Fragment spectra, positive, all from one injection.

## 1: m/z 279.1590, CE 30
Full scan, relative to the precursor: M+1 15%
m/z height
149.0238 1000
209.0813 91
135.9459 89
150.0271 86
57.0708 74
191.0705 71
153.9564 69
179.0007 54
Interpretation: Fragment formulas: 209.0813 C11H13O4+, 149.0238 C8H5O3+, 57.0708 C4H9+. Ion C16H23O4+, likely [M+H]+ of C16H22O4; structure open. Class: Benzene and substituted derivatives. (p = 1.00). tR 2141 s.
Ranked candidates for C16H22O4 [M+H]+: Dibutyl phthalate, CCCCOC(=O)c1ccccc1C(=O)OCCCC 0.30; Diisobutyl phthalate, CC(C)COC(=O)c1ccccc1C(=O)OCC(C)C 0.09; none of these 0.61

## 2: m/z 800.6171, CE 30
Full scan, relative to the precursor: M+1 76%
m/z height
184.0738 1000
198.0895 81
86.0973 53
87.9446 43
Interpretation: Fragment formulas: 198.0895 C6H17NO4P+, 184.0738 C5H15NO4P+, 86.0973 C5H12N+. Ion C45H87NO8P+, likely [M+H]+ of C45H86NO8P; structure open. Class: Glycerophospholipids. (p = 0.96). tR 2141 s.

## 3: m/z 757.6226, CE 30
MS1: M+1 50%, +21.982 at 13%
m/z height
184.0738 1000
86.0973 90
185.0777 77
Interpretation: Fragments: 184.0738 C5H15NO4P+, 86.0973 C5H12N+. [M+H]+ of SM 38:2;O2, C43H85N2O6P (rule-based lipid annotation). tR 2147 s.

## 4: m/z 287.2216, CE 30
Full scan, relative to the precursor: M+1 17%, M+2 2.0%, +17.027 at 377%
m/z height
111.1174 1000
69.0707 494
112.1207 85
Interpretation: Peaks explained: 111.1174 C8H15+, 69.0707 C5H9+. Putatively 2,2,4-Trimethyl-1,3-pentadienol diisobutyrate (C16H30O4, [M+H]+): CC(C)C(=O)OCC(C)(C)C(OC(=O)C(C)C)C(C)C. tR 2154 s.

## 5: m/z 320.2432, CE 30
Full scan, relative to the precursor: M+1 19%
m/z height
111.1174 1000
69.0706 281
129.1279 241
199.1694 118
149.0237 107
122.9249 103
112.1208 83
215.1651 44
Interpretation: Fragment formulas: 199.1694 C12H23O2+, 129.1279 C8H17O+, 111.1174 C8H15+, 69.0706 C5H9+. Ion C16H34NO5+, likely [M+NH4]+ of C16H30O5; structure open. (p = 0.95). tR 2156 s.

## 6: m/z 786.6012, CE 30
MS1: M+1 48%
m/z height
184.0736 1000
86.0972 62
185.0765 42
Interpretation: Peaks explained: 184.0736 C5H15NO4P+, 86.0972 C5H12N+. [M+H]+ of PC 36:2, C44H84NO8P (rule-based lipid annotation). tR 2158 s.

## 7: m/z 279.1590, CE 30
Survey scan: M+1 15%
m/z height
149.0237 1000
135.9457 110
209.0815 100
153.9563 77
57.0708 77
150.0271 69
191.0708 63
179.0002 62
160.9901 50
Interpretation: Main product ions: 209.0815 C11H13O4+, 149.0237 C8H5O3+, 57.0708 C4H9+. Ion C16H23O4+, likely [M+H]+ of C16H22O4; structure open. Class: Benzene and substituted derivatives. (p = 1.00). tR 2158 s.
Ranked candidates for C16H22O4 [M+H]+: Dibutyl phthalate, CCCCOC(=O)c1ccccc1C(=O)OCCCC 0.30; Diisobutyl phthalate, CC(C)COC(=O)c1ccccc1C(=O)OCC(C)C 0.09; none of these 0.61

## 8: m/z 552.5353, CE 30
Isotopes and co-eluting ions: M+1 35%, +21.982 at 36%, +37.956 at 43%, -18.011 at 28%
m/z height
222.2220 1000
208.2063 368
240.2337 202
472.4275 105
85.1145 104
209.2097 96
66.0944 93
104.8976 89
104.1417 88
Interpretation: Fragments: 240.2337 C15H30NO+, 222.2220 C15H28N+, 208.2063 C14H26N+. Ion formula C35H70NO3+; adduct and structure open. Class: Sphingolipids. (p = 0.92). tR 2164 s.

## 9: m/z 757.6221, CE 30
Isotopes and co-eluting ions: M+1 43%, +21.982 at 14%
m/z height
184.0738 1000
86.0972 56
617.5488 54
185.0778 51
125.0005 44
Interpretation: Assigned ions: 184.0738 C5H15NO4P+, 125.0005 C2H6O4P+, 86.0972 C5H12N+. [M+H]+ of SM 38:2;O2, C43H85N2O6P (rule-based lipid annotation). tR 2164 s.

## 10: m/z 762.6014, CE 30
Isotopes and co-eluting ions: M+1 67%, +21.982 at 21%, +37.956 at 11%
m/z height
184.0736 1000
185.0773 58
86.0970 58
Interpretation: Peaks explained: 184.0736 C5H15NO4P+, 86.0970 C5H12N+. Fragments are those of a phosphatidylcholine. Mass fits PC 34:0, C42H84NO8P, as [M+H]+. tR 2166 s.

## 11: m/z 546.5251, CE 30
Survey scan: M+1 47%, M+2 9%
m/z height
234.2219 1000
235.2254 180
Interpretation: Ion formula C36H68NO2+; adduct and structure open. (p = 0.95). tR 2166 s.

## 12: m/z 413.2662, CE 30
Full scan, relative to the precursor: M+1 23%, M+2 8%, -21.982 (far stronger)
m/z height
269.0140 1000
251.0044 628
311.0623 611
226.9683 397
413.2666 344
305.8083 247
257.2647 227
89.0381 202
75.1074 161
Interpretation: No confident match or formula. tR 2168 s.

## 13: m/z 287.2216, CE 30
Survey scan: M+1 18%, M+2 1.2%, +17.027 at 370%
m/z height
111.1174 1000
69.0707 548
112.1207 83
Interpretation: Main product ions: 111.1174 C8H15+, 69.0707 C5H9+. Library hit: 2,2,4-Trimethyl-1,3-pentadienol diisobutyrate; C16H30O4; [M+H]+; O=C(OC(C(C)C)C(C)(C)COC(=O)C(C)C)C(C)C. (Carboxylic acids and derivatives). tR 2172 s.

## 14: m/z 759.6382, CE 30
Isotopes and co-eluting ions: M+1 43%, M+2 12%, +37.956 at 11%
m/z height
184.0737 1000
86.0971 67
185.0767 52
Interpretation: sphingomyelin; SM 38:1;O2; C43H87N2O6P; [M+H]+. Only the total of carbons and double bonds is known. tR 2174 s.

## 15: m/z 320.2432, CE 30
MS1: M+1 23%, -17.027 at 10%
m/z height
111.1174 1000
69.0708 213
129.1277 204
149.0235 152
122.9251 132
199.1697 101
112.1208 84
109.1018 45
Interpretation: Fragments: 199.1697 C12H23O2+, 129.1277 C8H17O+, 111.1174 C8H15+, 109.1018 C8H13+, 69.0708 C5H9+. Ion C16H34NO5+, likely [M+NH4]+ of C16H30O5; structure open. (p = 0.95). tR 2174 s.

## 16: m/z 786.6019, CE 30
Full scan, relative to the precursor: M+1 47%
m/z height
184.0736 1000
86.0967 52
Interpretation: Main product ions: 184.0736 C5H15NO4P+, 86.0967 C5H12N+. phosphatidylcholine; PC 36:2; C44H84NO8P; [M+H]+. tR 2175 s.

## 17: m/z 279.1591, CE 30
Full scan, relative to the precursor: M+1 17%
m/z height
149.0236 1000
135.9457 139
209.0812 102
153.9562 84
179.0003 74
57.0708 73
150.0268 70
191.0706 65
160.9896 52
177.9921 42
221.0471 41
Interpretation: Fragment formulas: 209.0812 C11H13O4+, 149.0236 C8H5O3+. Ion C16H23O4+, likely [M+H]+ of C16H22O4; structure open. (p = 1.00). tR 2176 s.
Ranked candidates for C16H22O4 [M+H]+: Dibutyl phthalate, CCCCOC(=O)c1ccccc1C(=O)OCCCC 0.30; Diisobutyl phthalate, CC(C)COC(=O)c1ccccc1C(=O)OCC(C)C 0.09; none of these 0.61

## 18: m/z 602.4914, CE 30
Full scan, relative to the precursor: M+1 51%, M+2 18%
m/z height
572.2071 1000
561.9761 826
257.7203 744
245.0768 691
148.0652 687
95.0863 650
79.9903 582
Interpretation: Unknown. tR 2180 s.

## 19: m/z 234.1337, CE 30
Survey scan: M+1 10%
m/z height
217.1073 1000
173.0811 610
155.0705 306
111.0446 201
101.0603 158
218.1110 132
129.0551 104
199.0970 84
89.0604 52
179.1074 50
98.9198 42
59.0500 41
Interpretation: Ion formula C10H20NO5+; adduct and structure open. (p = 1.00). tR 2180 s.

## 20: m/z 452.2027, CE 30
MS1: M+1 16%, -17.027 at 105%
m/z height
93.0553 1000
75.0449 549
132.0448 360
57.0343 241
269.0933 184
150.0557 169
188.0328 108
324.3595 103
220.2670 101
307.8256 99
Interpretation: Fragments: 150.0557 C8H8NO2+, 132.0448 C8H6NO+, 93.0553 C3H9O3+, 75.0449 C3H7O2+, 57.0343 C3H5O+. Ion C21H30N3O8+, likely [M+NH4]+ of C21H26N2O8; structure open. Class: Benzene and substituted derivatives. (p = 0.92). tR 2182 s.
Ranked candidates for C21H26N2O8 [M+NH4]+: O=C(Nc1ccc(Cc2ccc(NC(=O)OCC(O)CO)cc2)cc1)OCC(O)CO (in silico) 0.21; O=C(Nc1ccc(Cc2ccc(NC(=O)OC(CO)CO)cc2)cc1)OC(CO)CO 0.06; none of these 0.73

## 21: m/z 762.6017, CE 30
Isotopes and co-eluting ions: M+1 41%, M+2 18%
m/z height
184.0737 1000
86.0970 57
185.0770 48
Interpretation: Assigned ions: 184.0737 C5H15NO4P+, 86.0970 C5H12N+. [M+H]+ of PC 34:0, C42H84NO8P (rule-based lipid annotation). tR 2183 s.

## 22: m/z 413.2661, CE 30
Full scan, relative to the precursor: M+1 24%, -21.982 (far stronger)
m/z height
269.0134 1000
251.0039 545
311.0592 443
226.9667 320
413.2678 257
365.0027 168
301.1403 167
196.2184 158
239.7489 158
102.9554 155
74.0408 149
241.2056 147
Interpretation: Unknown. tR 2186 s.

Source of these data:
Study organism: Reticulitermes speratus
Mass spectrometer: Q Exactive
This injection: sex: female; isolate: SQMC_MT548; tissue: Secondary queen midgut content; organism: Reticulitermes speratus
